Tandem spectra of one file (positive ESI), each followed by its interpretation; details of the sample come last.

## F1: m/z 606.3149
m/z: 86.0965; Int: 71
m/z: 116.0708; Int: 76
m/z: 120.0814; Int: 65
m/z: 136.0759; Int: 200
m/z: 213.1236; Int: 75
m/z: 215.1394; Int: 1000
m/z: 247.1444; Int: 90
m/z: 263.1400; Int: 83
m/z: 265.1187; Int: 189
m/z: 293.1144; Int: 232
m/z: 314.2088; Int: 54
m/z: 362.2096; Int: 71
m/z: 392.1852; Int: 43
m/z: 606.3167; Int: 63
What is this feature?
C29H44N5O9+; most likely C29H43N5O9 as [M+H]+. No structure assigned. tR 2.2 min.
Candidates for C29H43N5O9 [M+H]+, with the chance of each: CC(C)C(NC(=O)C1CCCN1C(=O)C(NC(=O)C(CCC(=O)O)NC(=O)C(N)Cc1ccc(O)cc1)C(C)C)C(=O)O (in silico) (17%); not listed (83%)

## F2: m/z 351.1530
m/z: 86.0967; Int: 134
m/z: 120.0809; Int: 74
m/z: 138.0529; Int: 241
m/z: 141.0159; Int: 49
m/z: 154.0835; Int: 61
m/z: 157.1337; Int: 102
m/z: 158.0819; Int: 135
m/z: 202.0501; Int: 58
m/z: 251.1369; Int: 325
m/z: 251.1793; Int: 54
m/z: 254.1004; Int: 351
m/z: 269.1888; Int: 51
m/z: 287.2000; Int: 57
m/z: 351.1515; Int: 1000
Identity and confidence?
C15H24N2NaO6+; most likely C15H24N2O6 as [M+Na]+. No structure assigned. Another ion of the same compound would help confirm this. tR 2.3 min.

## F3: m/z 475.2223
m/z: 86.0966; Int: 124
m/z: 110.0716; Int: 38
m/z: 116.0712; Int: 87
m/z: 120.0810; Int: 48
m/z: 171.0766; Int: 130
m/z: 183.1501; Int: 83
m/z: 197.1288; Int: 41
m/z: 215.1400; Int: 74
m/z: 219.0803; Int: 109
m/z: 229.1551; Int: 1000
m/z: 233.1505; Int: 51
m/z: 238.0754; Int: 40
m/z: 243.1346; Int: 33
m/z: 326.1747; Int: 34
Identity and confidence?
C20H35N4O7S+; most likely C20H34N4O7S as [M+H]+. No structure assigned. tR 2.3 min.
Candidates for C20H34N4O7S [M+H]+, with the chance of each: CCC(C)C(NC(=O)C1CCCN1C(=O)C(CCSC)NC(=O)C(N)CC(=O)O)C(=O)O (in silico) (9%); CSCCC(NC(=O)C(N)CC(=O)O)C(=O)N1CCCC1C(=O)NC(CC(C)C)C(=O)O (in silico) (4%); not listed (87%)

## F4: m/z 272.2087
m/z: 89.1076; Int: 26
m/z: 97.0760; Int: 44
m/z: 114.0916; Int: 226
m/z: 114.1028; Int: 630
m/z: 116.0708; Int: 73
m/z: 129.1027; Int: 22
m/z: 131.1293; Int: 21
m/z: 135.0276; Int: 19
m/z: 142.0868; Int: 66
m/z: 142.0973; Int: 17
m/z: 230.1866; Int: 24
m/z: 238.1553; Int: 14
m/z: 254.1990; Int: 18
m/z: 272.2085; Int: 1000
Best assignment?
C12H26N5O2+; most likely C12H25N5O2 as [M+H]+. No structure assigned. tR 1.3 min.
Candidates for C12H25N5O2 [M+H]+, with the chance of each: CC(=O)NC(C(=O)NCCCCNC(=N)N)C(C)C (in silico) (20%); CCC(C)C(NC=O)C(=O)NCCCCNC(=N)N (in silico) (3%); not listed (77%)

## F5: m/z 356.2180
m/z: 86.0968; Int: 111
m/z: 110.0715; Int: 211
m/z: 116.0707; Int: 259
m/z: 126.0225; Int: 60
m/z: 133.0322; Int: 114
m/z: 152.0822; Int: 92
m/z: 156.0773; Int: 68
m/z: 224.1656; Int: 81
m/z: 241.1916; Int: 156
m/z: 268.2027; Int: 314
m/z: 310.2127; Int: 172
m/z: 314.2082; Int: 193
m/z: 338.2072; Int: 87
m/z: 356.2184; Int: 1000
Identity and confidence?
C17H30N3O5+; most likely C17H29N3O5 as [M+H]+. No structure assigned. tR 2.1 min.
Candidates for C17H29N3O5 [M+H]+, with the chance of each: N(alpha)-acetyl-N(tele)-(1,4-dihydroxynonan-3-yl)-histidine, CCCCCC(O)C(CCO)n1cnc(CC(NC(C)=O)C(=O)O)c1 (43%); not listed (57%)

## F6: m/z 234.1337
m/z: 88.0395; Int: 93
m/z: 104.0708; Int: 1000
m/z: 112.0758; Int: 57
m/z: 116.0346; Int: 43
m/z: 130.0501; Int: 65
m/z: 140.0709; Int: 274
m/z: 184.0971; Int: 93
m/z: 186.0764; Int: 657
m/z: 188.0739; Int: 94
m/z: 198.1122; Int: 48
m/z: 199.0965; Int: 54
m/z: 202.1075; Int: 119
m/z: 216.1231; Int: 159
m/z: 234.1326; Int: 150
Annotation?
C10H20NO5+; most likely C10H19NO5 as [M+H]+. No structure assigned. tR 2.1 min.
Candidates for C10H19NO5 [M+H]+, with the chance of each: Hopantenic acid, CC(C)(CO)C(O)C(=O)NCCCC(=O)O (26%); Methyl pantothenate, COC(=O)CCNC(=O)C(O)C(C)(C)CO (6%); CC(CNC(=O)C(O)C(C)(C)CO)C(=O)O (4%); not listed (64%)

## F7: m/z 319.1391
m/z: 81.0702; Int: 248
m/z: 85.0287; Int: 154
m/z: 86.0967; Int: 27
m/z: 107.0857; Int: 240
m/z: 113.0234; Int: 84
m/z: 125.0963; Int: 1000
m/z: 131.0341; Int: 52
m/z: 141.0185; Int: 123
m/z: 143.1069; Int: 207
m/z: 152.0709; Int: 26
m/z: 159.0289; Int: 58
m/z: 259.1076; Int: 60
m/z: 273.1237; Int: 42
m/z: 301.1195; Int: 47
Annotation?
The ion is C14H23O8+. tR 2.2 min.

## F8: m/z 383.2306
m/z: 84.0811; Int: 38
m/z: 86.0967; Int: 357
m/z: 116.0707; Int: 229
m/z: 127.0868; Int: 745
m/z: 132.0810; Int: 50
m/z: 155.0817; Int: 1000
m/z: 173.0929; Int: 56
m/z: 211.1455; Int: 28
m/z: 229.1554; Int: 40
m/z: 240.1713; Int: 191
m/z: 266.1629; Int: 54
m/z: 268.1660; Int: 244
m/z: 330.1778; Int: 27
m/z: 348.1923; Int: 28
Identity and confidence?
C18H31N4O5+; most likely C18H30N4O5 as [M+H]+. No structure assigned. tR 2.2 min.
Candidates for C18H30N4O5 [M+H]+, with the chance of each: CCC(C)C(NC(=O)C1CCCN1C(=O)CN)C(=O)N1CCCC1C(=O)O (18%); CC(C)CC(NC(=O)C1CCCN1C(=O)CN)C(=O)N1CCCC1C(=O)O (in silico) (8%); not listed (74%)

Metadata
Species: Mus musculus
Instrument: Q Exactive
Study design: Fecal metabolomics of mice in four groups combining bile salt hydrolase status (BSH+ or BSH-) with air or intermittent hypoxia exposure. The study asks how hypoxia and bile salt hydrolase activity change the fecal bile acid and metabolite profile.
Material: feces
Dataset: IHCair BSH mouse fecal QE
Tags: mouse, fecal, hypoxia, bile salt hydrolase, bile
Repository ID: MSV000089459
